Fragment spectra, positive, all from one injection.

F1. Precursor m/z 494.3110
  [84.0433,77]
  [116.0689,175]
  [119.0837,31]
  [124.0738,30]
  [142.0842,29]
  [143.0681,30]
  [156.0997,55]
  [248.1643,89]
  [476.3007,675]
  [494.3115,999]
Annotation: Unassigned. Eluted at 598 s.

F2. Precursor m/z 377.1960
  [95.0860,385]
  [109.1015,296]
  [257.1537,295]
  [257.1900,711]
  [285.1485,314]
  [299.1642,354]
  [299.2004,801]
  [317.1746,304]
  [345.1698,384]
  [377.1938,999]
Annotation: Not annotated. Eluted at 592 s.

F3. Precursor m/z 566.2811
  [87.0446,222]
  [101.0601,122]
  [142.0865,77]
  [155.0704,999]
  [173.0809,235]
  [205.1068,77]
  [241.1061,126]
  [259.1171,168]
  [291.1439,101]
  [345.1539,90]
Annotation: Likely formula C25H40O13 ([M+NH4]+, ion C25H44NO13+). Estimated probability 0.94. Eluted at 595 s.
Possible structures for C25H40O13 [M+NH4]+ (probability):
- COC(=O)CC(C)OC(=O)CC(C)OC(=O)CC(C)OC(=O)CC(C)OC(=O)CC(C)OC(=O)CC(C)O (in silico) 0.16
- something else 0.84
Fragment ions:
- 87.0446 = C4H7O2+
- 101.0601 = C5H9O2+
- 155.0704 = C8H11O3+
- 173.0809 = C8H13O4+
- 205.1068 = C9H17O5+
- 291.1439 = C13H23O7+

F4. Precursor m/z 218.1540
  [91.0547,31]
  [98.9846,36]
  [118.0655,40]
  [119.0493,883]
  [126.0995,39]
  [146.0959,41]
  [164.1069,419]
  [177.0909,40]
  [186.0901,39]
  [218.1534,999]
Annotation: Likely formula C14H19NO ([M+H]+, ion C14H20NO+). Class: Benzene and substituted derivatives. Estimated probability 0.95. Eluted at 600 s.
Fragment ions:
- 118.0655 = C8H8N+
- 119.0493 = C8H7O+
- 146.0959 = C10H12N+
- 164.1069 = C10H14NO+
- 218.1534 = C14H20NO+ (precursor)

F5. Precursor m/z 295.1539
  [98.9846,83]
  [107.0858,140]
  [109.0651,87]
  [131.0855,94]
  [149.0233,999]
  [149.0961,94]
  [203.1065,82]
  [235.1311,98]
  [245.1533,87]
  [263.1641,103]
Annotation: Likely formula C16H22O5 ([M+H]+, ion C16H23O5+). Estimated probability 0.85. Eluted at 594 s.
Fragment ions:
- 107.0858 = C8H11+
- 109.0651 = C7H9O+
- 131.0855 = C10H11+
- 149.0233 = C8H5O3+
- 149.0961 = C10H13O+
- 203.1065 = C13H15O2+

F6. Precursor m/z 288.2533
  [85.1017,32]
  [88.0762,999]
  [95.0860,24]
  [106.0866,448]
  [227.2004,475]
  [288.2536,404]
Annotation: Level 2: Lauryl diethanolamide | C16H33NO3 | [M+H]+ | CCCCCCCCCCCC(=O)N(CCO)CCO Branching and double-bond position are not determined by this spectrum. (Fatty Acyls). Eluted at 591 s.
Fragment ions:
- 85.1017 = C6H13+
- 88.0762 = C4H10NO+
- 95.0860 = C7H11+
- 106.0866 = C4H12NO2+
- 227.2004 = C14H27O2+
- 288.2536 = C16H34NO3+ (precursor)

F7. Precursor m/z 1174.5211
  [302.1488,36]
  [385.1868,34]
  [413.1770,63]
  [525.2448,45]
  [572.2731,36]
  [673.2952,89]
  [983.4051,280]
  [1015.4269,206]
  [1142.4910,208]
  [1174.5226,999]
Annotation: No confident match or formula. Eluted at 596 s.

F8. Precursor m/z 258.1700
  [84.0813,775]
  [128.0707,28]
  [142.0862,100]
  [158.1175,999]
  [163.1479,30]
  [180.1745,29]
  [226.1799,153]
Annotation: Likely formula C13H23NO4 ([M+H]+, ion C13H24NO4+). Estimated probability 0.98. Eluted at 598 s.
Fragment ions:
- 84.0813 = C5H10N+
- 142.0862 = C7H12NO2+
- 158.1175 = C8H16NO2+

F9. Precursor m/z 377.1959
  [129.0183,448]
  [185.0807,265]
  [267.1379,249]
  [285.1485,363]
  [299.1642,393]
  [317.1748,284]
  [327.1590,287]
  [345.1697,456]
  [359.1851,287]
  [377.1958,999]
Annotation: Likely formula C21H28O6 ([M+H]+, ion C21H29O6+). Class: Prenol lipids. Estimated probability 0.87. Eluted at 598 s.
Fragment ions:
- 129.0183 = C5H5O4+
- 185.0807 = C9H13O4+
- 267.1379 = C18H19O2+
- 285.1485 = C18H21O3+
- 299.1642 = C19H23O3+
- 317.1748 = C19H25O4+
- 327.1590 = C20H23O4+
- 345.1697 = C20H25O5+
- 359.1851 = C21H27O5+
- 377.1958 = C21H29O6+ (precursor)

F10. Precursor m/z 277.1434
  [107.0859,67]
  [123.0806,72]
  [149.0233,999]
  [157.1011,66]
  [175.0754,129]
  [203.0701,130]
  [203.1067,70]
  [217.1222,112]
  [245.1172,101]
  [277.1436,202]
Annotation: Composition C16H21O4+; not identified further. Estimated probability 1.00. Eluted at 594 s.
Fragment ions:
- 107.0859 = C8H11+
- 123.0806 = C8H11O+
- 149.0233 = C8H5O3+
- 157.1011 = C12H13+
- 175.0754 = C11H11O2+
- 203.0701 = C12H11O3+
- 203.1067 = C13H15O2+
- 217.1222 = C14H17O2+
- 245.1172 = C15H17O3+
- 277.1436 = C16H21O4+ (precursor)

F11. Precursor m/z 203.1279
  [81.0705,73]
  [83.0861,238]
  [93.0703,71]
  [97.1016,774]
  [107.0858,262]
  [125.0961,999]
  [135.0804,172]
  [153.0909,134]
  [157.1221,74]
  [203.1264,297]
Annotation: Composition C10H19O4+; not identified further. May be an in-source fragment. Estimated probability 1.00. Eluted at 593 s.
Fragment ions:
- 81.0705 = C6H9+
- 83.0861 = C6H11+
- 93.0703 = C7H9+
- 97.1016 = C7H13+
- 107.0858 = C8H11+
- 125.0961 = C8H13O+
- 135.0804 = C9H11O+
- 153.0909 = C9H13O2+
- 157.1221 = C9H17O2+
- 203.1264 = C10H19O4+ (precursor)

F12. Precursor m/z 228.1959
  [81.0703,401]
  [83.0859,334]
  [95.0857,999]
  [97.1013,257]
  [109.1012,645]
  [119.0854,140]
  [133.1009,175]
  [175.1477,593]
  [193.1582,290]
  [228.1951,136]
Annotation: Composition C13H26NO2+; not identified further. Class: Fatty Acyls. Estimated probability 1.00. Eluted at 597 s.
Fragment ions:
- 81.0703 = C6H9+
- 83.0859 = C6H11+
- 95.0857 = C7H11+
- 97.1013 = C7H13+
- 109.1012 = C8H13+
- 119.0854 = C9H11+
- 133.1009 = C10H13+
- 175.1477 = C13H19+
- 193.1582 = C13H21O+
- 228.1951 = C13H26NO2+ (precursor)

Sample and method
Source given for the study: Microbiota
Mass spectrometer: Q Exactive
Sample metadata: material: coral reef dissolved organic matter; method: Q Exactive
Data set: 190325 TX CU18 MCSMAC MeOH H20 FA
